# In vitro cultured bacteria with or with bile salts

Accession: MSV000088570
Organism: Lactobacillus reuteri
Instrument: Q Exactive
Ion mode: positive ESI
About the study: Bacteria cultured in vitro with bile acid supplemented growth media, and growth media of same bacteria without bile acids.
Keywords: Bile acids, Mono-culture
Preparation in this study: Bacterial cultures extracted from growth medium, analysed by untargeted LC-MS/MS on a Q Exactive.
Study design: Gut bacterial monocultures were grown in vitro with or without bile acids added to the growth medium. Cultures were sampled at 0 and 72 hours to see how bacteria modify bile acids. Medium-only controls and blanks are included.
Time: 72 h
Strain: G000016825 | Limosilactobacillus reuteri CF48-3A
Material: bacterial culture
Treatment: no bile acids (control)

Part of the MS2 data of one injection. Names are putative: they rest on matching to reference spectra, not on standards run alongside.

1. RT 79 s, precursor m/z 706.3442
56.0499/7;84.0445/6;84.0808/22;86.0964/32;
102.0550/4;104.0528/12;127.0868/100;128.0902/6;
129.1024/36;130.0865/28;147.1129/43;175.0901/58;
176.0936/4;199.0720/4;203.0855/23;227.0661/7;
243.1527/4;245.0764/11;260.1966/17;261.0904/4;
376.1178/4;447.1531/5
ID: Ion C29H52N7O11S+, likely [M+H]+ of C29H51N7O11S; structure open. Estimated probability 0.97.

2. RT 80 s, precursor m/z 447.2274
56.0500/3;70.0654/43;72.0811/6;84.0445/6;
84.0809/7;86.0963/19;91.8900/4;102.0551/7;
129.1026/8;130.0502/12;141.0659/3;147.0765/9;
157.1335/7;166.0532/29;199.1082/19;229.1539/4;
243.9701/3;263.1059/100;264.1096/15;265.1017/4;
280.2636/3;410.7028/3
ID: Ion C19H35N4O6S+, likely [M+H]+ of C19H34N4O6S; structure open. Estimated probability 0.98.

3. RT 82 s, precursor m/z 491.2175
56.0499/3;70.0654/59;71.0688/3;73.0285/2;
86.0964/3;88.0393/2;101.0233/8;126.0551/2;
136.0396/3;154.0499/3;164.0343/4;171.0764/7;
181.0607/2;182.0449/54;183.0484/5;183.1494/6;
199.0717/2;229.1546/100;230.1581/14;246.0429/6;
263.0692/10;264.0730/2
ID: Composition C20H35N4O8S+; not identified further. Likely class: Polypeptides. Estimated probability 1.00.

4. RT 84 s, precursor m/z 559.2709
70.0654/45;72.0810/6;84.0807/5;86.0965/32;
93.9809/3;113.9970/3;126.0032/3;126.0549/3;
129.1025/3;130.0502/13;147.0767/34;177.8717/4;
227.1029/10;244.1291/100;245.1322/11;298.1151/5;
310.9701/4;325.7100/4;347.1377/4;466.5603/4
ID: Ion C23H39N6O10+, likely [M+H]+ of C23H38N6O10; structure open. Estimated probability 0.97.

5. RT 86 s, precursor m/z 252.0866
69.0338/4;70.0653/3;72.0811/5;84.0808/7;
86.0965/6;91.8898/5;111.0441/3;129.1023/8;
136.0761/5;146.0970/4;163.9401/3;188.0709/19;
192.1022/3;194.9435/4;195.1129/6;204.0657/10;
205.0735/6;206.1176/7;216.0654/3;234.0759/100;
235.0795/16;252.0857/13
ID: Ion C12H14NO5+, likely [M+H]+ of C12H13NO5; structure open. Estimated probability 0.91.
Candidates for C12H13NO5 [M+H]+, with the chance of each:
- 2,3-bis(hydroxymethyl)-5-methoxy-1-methylindole-4,7-dione, COC1=CC(=O)c2c(c(CO)c(CO)n2C)C1=O 10%
- 2-(1,3-benzoxazol-2-yl)-5-(hydroxymethyl)oxolane-3,4-diol, OCC1OC(c2nc3ccccc3o2)C(O)C1O 4%
- other 86%

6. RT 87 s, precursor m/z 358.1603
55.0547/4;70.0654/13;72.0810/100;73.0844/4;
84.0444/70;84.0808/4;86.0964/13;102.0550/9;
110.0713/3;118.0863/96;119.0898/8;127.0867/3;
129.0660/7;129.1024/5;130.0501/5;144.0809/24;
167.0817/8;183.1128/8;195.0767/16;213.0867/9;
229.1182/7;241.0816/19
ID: Composition C15H24N3O7+; not identified further. Estimated probability 0.99.

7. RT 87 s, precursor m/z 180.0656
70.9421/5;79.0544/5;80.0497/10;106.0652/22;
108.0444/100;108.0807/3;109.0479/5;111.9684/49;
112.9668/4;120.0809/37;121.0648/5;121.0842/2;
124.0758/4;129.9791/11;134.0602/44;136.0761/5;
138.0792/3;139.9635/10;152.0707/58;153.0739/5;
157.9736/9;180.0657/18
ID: Composition C9H10NO3+; not identified further. Estimated probability 0.99.
Candidates, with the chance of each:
- 2-[2-formyl-5-(hydroxymethyl)pyrrol-1-yl]propanoic acid, CC(C(=O)O)n1c(C=O)ccc1CO as [M+H-H2O]+ (in silico) 12%
- CC1C(=O)OCc2ccc(C=O)n21 as [M+H]+ 8%
- other 80%

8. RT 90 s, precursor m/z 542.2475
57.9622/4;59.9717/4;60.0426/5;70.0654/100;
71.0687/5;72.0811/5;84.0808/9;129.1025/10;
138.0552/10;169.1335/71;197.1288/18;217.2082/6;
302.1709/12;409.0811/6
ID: Ion C23H36N5O10+, likely [M+H]+ of C23H35N5O10; structure open. Estimated probability 0.90.
Candidates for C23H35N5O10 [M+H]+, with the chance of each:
- CC(C)C(NC(=O)C1CCCN1C(=O)C(CCC(=O)O)NC(=O)C1CCC(=O)N1)C(=O)NC(CO)C(=O)O (in silico) 19%
- other 81%

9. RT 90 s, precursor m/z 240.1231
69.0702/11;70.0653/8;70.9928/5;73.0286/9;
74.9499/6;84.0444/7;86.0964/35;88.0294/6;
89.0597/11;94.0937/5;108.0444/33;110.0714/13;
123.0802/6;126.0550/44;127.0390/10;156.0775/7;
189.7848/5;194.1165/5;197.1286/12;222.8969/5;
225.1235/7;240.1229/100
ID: Composition C12H18NO4+; not identified further. Estimated probability 0.93.

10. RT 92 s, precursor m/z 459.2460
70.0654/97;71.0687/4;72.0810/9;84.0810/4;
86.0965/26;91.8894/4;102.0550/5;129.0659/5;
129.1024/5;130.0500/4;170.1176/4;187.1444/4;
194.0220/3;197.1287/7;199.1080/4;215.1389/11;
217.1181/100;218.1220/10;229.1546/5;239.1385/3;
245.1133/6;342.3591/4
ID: Ion C20H35N4O8+, likely [M+H]+ of C20H34N4O8; structure open. Estimated probability 0.97.
Candidates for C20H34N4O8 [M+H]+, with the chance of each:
- CCC(C)C(NC(=O)C(N)CCC(=O)O)C(=O)N1CCCC1C(=O)NC(C(=O)O)C(C)O (in silico) 16%
- other 84%

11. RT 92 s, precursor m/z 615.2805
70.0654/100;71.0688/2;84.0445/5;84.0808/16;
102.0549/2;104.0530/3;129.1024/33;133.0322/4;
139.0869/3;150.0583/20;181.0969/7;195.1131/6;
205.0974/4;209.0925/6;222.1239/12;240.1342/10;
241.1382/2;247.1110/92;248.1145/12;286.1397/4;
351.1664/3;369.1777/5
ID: Ion C26H43N6O9S+, likely [M+H]+ of C26H42N6O9S; structure open. Estimated probability 0.97.
Candidates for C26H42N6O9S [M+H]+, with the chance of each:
- CSCCC(NC(=O)C1CCCN1C(=O)C(CCC(=O)O)NC(=O)C(CCCCN)NC(=O)C1CCC(=O)N1)C(=O)O (in silico) 21%
- other 79%

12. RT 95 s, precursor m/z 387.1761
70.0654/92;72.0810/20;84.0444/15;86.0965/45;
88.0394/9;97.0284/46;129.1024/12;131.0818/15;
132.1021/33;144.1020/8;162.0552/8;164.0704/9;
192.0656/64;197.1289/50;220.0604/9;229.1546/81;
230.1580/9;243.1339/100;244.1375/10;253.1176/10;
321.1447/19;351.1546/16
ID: Ion C17H27N2O8+; neutral C17H26N2O8, RDBE 6; structure open.

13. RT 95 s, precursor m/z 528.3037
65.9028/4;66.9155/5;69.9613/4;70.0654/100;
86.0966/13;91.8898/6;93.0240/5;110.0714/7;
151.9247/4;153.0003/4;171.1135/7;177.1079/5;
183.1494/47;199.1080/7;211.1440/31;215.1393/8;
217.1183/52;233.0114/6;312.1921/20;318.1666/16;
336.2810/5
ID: Ion C24H42N5O8+, likely [M+H]+ of C24H41N5O8; structure open. Likely class: Polypeptides. Estimated probability 0.96.
Candidates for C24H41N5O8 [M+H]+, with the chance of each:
- CCC(C)C(NC(=O)C1CCCN1)C(=O)NC(C(=O)N1CCCC1C(=O)NC(C(=O)O)C(C)O)C(C)O (in silico) 7%
- CC(C)CC(NC(=O)C1CCCN1)C(=O)NC(C(=O)N1CCCC1C(=O)NC(C(=O)O)C(C)O)C(C)O (in silico) 3%
- other 90%

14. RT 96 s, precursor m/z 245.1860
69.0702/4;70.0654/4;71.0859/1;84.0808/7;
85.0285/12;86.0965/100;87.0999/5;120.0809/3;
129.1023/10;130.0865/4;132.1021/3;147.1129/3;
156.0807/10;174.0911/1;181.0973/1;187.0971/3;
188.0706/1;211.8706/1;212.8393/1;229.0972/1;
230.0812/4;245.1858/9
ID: Level 3: C12H24N2O3 | [M+H]+ | Leucylleucine or isomer | CC(C)CC(N)C(=O)NC(CC(C)C)C(=O)O Could also be H-Leu-Ile-OH (CCC(C)C(NC(=O)C(N)CC(C)C)C(=O)O).

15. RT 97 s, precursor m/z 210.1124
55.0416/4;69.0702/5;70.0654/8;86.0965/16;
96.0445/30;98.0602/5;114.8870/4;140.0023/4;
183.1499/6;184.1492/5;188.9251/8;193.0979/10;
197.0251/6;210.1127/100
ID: Ion C11H16NO3+, likely [M+H]+ of C11H15NO3; structure open. Estimated probability 0.95.

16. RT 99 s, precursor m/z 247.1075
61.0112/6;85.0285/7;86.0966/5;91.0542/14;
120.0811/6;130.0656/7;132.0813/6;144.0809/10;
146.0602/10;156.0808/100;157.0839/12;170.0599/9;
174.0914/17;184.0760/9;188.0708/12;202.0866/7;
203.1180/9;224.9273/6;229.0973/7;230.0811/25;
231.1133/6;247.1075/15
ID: Composition C13H15N2O3+; not identified further. Estimated probability 1.00.

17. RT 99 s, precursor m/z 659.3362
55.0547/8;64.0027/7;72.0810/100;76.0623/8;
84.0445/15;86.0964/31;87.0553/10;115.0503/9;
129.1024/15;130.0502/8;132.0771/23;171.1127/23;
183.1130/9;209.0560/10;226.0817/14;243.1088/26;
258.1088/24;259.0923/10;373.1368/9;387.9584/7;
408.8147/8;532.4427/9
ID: Ion C27H47N8O11+, likely [M+H]+ of C27H46N8O11; structure open. Likely class: Polypeptides. Estimated probability 0.95.

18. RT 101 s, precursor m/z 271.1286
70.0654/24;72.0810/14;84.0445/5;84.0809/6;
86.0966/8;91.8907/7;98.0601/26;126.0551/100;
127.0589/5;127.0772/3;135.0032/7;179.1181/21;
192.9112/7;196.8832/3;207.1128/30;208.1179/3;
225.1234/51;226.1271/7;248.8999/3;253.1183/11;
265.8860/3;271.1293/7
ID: Ion C12H19N2O5+, likely [M+H]+ of C12H18N2O5; structure open. Likely class: Carboxylic acids and derivatives. Estimated probability 0.97.
Candidates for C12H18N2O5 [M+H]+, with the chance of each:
- CC(C)C(NC(=O)C1CCCC(C(=O)O)=N1)C(=O)O (in silico) 17%
- other 83%

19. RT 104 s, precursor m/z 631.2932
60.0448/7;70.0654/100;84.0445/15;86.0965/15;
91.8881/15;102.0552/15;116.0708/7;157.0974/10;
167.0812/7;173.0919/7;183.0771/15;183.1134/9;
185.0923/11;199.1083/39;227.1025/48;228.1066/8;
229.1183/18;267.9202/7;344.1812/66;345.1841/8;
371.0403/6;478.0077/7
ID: Ion C26H43N6O12+, likely [M+H]+ of C26H42N6O12; structure open. Likely class: Polypeptides. Estimated probability 0.98.

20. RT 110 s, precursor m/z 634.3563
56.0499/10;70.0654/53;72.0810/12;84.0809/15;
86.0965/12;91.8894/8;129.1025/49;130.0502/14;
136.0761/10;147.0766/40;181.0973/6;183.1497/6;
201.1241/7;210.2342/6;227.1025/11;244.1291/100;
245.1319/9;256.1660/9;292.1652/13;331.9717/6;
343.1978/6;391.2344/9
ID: Ion C30H48N7O8+, likely [M+H]+ of C30H47N7O8; structure open. Likely class: Carboxylic acids and derivatives. Estimated probability 0.94.
Candidates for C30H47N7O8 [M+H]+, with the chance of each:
- CC(C)C(NC(=O)C(CCCCN)NC(=O)C(N)Cc1ccc(O)cc1)C(=O)N1CCCC1C(=O)NC(CCC(N)=O)C(=O)O (in silico) 21%
- CC(C)C(NC(=O)C(Cc1ccc(O)cc1)NC(=O)C(N)CCCCN)C(=O)N1CCCC1C(=O)NC(CCC(N)=O)C(=O)O (in silico) 4%
- other 75%
